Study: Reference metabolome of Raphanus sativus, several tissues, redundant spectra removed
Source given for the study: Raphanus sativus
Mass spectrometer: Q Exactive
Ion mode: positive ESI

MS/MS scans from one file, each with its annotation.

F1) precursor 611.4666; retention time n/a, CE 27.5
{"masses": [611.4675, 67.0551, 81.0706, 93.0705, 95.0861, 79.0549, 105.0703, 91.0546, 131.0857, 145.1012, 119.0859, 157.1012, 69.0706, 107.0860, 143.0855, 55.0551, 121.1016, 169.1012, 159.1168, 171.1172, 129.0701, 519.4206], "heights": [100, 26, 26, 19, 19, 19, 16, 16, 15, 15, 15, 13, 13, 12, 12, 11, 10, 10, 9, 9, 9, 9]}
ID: Ion formula C39H63O5+; adduct and structure open.
Annotated peaks: 55.0551 C4H7+; 67.0551 C5H7+; 69.0706 C5H9+; 79.0549 C6H7+; 81.0706 C6H9+; 91.0546 C7H7+; 93.0705 C7H9+; 95.0861 C7H11+; 105.0703 C8H9+; 107.0860 C8H11+; 119.0859 C9H11+; 121.1016 C9H13+; 129.0701 C10H9+; 131.0857 C10H11+; 143.0855 C11H11+; 145.1012 C11H13+; 157.1012 C12H13+; 159.1168 C12H15+; 169.1012 C13H13+; 171.1172 C13H15+; 519.4206 C36H55O2+; 611.4675 C39H63O5+ (precursor)

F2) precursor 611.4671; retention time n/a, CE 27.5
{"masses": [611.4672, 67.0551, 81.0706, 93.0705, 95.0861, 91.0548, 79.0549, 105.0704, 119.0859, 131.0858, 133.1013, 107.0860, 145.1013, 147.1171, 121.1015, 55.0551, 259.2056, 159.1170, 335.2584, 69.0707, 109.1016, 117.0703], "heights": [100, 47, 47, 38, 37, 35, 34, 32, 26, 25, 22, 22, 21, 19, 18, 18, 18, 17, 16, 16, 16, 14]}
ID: Ion formula C39H63O5+; adduct and structure open.
Annotated peaks: 55.0551 C4H7+; 67.0551 C5H7+; 69.0707 C5H9+; 79.0549 C6H7+; 81.0706 C6H9+; 91.0548 C7H7+; 93.0705 C7H9+; 95.0861 C7H11+; 105.0704 C8H9+; 107.0860 C8H11+; 109.1016 C8H13+; 117.0703 C9H9+; 119.0859 C9H11+; 121.1015 C9H13+; 131.0858 C10H11+; 133.1013 C10H13+; 145.1013 C11H13+; 147.1171 C11H15+; 159.1170 C12H15+; 259.2056 C18H27O+; 335.2584 C21H35O3+; 611.4672 C39H63O5+ (precursor)

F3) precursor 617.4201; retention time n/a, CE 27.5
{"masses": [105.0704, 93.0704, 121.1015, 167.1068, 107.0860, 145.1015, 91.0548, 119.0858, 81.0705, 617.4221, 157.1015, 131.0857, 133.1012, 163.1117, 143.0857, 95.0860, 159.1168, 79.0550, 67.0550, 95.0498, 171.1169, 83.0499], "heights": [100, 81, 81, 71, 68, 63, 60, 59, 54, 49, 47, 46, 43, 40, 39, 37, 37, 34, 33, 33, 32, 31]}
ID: C40H57O5+; most likely C40H56O5 as [M+H]+. No structure assigned.
Annotated peaks: 67.0550 C5H7+; 79.0550 C6H7+; 81.0705 C6H9+; 83.0499 C5H7O+; 91.0548 C7H7+; 93.0704 C7H9+; 95.0498 C6H7O+; 95.0860 C7H11+; 105.0704 C8H9+; 107.0860 C8H11+; 119.0858 C9H11+; 121.1015 C9H13+; 131.0857 C10H11+; 133.1012 C10H13+; 143.0857 C11H11+; 145.1015 C11H13+; 157.1015 C12H13+; 159.1168 C12H15+; 163.1117 C11H15O+; 167.1068 C10H15O2+; 171.1169 C13H15+; 617.4221 C40H57O5+ (precursor)

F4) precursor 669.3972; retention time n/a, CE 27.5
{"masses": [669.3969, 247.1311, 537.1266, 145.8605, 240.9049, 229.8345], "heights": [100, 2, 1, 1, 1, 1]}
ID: Unassigned.

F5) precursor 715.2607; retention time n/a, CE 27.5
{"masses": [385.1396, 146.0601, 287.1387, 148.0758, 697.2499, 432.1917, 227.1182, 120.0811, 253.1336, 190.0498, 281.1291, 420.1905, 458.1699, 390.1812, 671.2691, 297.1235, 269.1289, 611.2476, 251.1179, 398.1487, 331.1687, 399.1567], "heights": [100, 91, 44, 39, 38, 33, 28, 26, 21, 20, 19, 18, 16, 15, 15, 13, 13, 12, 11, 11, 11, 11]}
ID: C37H39N4O11+; most likely C37H38N4O11 as [M+H]+. No structure assigned. Likely class: Tetrapyrroles and derivatives.
Candidates for C37H38N4O11 [M+H]+, with the chance of each: C=CC1=C(C)C(=Cc2[nH]c(C3c4[nH]c(Cc5[nH]c(C=O)c(C)c5CCOC(=O)CC(=O)O)c(C)c4C(=O)C3C(=O)O)c(CCC(=O)O)c2C)NC1=O (in silico), p=18%; something else, p=82%
Annotated peaks: 120.0811 C8H10N+; 146.0601 C9H8NO+; 148.0758 C9H10NO+; 190.0498 C10H8NO3+; 227.1182 C14H15N2O+; 251.1179 C16H15N2O+; 253.1336 C16H17N2O+; 269.1289 C16H17N2O2+; 281.1291 C17H17N2O2+; 297.1235 C17H17N2O3+; 331.1687 C21H21N3O+•; 385.1396 C20H21N2O6+; 390.1812 C23H24N3O3+; 398.1487 C21H22N2O6+•; 399.1567 C21H23N2O6+; 420.1905 C21H28N2O7+•; 432.1917 C25H26N3O4+; 458.1699 C23H26N2O8+•

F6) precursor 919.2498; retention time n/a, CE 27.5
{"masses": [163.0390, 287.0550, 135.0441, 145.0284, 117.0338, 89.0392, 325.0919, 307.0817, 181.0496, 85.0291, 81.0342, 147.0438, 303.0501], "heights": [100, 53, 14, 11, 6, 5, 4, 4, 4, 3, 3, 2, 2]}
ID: Ion formula C42H47O23+; adduct and structure open. Likely class: Flavonoids.
Annotated peaks: 89.0392 C7H5+; 117.0338 C8H5O+; 135.0441 C8H7O2+; 145.0284 C9H5O2+; 163.0390 C9H7O3+; 287.0550 C15H11O6+; 325.0919 C15H17O8+

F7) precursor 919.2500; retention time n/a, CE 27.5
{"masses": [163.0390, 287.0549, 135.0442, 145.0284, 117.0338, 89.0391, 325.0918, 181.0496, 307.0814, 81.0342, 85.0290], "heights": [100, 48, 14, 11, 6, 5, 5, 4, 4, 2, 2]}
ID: Ion formula C42H47O23+; adduct and structure open. Likely class: Flavonoids.
Annotated peaks: 89.0391 C7H5+; 117.0338 C8H5O+; 135.0442 C8H7O2+; 145.0284 C9H5O2+; 163.0390 C9H7O3+; 181.0496 C9H9O4+; 287.0549 C15H11O6+; 325.0918 C15H17O8+

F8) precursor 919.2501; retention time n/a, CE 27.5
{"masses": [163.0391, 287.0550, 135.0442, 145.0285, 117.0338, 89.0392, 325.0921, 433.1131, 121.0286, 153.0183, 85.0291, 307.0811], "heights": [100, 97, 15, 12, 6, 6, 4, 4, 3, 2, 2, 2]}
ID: Ion formula C42H47O23+; adduct and structure open. Likely class: Flavonoids.
Annotated peaks: 89.0392 C7H5+; 117.0338 C8H5O+; 135.0442 C8H7O2+; 145.0285 C9H5O2+; 163.0391 C9H7O3+; 287.0550 C15H11O6+; 325.0921 C15H17O8+
